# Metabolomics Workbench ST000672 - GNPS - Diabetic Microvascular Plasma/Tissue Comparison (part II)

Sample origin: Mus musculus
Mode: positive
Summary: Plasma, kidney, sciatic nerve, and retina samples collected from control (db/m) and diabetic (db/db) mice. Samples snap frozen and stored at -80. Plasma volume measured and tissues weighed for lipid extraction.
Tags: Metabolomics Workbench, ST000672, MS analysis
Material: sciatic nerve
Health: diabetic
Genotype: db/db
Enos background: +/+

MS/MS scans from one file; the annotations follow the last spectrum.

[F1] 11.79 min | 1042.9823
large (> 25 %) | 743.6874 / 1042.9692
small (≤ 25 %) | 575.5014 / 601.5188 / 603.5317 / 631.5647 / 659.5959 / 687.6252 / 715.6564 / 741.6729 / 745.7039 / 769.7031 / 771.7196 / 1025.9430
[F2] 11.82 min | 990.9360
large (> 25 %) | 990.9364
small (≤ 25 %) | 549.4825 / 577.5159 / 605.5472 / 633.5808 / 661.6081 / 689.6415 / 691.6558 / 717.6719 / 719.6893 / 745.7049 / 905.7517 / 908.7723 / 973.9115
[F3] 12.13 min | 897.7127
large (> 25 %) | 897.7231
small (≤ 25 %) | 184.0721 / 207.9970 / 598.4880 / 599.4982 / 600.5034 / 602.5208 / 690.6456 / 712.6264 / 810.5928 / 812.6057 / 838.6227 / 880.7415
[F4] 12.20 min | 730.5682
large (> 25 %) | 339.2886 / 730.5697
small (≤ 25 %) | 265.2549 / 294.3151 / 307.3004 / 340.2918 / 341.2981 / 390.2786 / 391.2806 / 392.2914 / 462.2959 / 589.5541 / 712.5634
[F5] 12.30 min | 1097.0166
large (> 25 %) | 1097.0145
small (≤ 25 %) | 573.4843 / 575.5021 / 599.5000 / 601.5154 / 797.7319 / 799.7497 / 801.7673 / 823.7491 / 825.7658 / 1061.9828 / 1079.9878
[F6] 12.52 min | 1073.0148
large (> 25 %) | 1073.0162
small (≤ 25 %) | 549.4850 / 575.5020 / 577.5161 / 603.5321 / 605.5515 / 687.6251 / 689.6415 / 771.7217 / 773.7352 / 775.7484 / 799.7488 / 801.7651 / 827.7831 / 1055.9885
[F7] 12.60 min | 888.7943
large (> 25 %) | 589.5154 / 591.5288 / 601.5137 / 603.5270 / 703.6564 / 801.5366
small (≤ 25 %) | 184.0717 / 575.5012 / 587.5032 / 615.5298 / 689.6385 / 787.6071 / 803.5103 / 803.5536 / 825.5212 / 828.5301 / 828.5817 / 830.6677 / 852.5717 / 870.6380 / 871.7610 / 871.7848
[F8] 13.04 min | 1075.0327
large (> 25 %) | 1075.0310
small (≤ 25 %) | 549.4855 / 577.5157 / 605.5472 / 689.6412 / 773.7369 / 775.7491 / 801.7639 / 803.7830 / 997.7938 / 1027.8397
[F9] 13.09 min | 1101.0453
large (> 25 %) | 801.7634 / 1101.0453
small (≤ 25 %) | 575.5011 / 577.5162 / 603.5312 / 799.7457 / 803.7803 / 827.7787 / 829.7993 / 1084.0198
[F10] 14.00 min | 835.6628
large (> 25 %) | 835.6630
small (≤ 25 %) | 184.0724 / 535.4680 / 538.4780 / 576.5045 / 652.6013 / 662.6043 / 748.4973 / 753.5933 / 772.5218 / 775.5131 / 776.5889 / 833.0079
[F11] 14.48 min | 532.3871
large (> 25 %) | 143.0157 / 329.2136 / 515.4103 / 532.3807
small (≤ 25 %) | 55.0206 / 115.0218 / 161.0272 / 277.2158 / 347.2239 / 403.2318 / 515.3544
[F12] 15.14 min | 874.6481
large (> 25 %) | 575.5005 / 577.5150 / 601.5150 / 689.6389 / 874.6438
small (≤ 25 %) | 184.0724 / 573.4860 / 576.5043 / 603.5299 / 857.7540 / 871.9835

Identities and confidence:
F1 (1042.9823): No annotation.
F2 (990.9360): Level 3: TG 60:1 | C63H120O6 | [M+NH4]+.
Peak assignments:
577.5159 C37H69O4+
605.5472 C39H73O4+
689.6415 C45H85O4+
691.6558 C45H87O4+
717.6719 C47H89O4+
719.6893 C47H91O4+
990.9364 precursor
F3 (897.7127): Unknown.
F4 (730.5682): C41H81NO7P+; most likely C41H80NO7P as [M+H]+. No structure assigned. Likely class: Glycerophospholipids.
Peak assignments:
294.3151 C20H40N+
339.2886 C21H39O3+
392.2914 C20H43NO4P+
462.2959 C23H45NO6P+
589.5541 C39H73O3+ loss of C2H8NO4P
712.5634 C41H79NO6P+ loss of H2O
730.5697 precursor
F5 (1097.0166): C71H134NO6+; most likely C71H130O6 as [M+NH4]+. No structure assigned. Confidence 0.97.
Peak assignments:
799.7497 C53H99O4+
801.7673 C53H101O4+
823.7491 C55H99O4+
825.7658 C55H101O4+
1079.9878 C71H131O6+ loss of NH3
1097.0145 precursor
F6 (1073.0148): Best ion formula, uncertain: C69H134NO6+.
Peak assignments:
603.5321 C39H71O4+
687.6251 C45H83O4+
689.6415 C45H85O4+
771.7217 C51H95O4+
773.7352 C51H97O4+
799.7488 C53H99O4+
801.7651 C53H101O4+
827.7831 C55H103O4+
1055.9885 C69H131O6+ loss of NH3
1073.0162 precursor
F7 (888.7943): Level 3: TG 53:3 | C56H102O6 | [M+NH4]+.
Peak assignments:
575.5012 C37H67O4+
587.5032 C38H67O4+
589.5154 C38H69O4+
703.6564 C46H87O4+ loss of C10H19NO2
F8 (1075.0327): Best formula C69H132O6 as [M+NH4]+; not identified further.
Peak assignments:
605.5472 C39H73O4+
773.7369 C51H97O4+
775.7491 C51H99O4+
801.7639 C53H101O4+
1075.0310 precursor
F9 (1101.0453): Best ion formula, uncertain: C71H138NO6+.
Peak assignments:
801.7634 C53H101O4+
803.7803 C53H103O4+
829.7993 C55H105O4+
1101.0453 precursor
F10 (835.6628): [M+Na]+ of SM 42:2;O2, C47H93N2O6P. Confidence 0.93.
Peak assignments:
776.5889 C44H84NNaO6P+ loss of C3H9N
835.6630 precursor
F11 (532.3871): Not annotated.
F12 (874.6481): phosphatidylserine; PS 42:1; C48H92NO10P; [M+H]+.
Peak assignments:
575.5005 C37H67O4+
577.5150 C37H69O4+
601.5150 C39H69O4+
874.6438 precursor
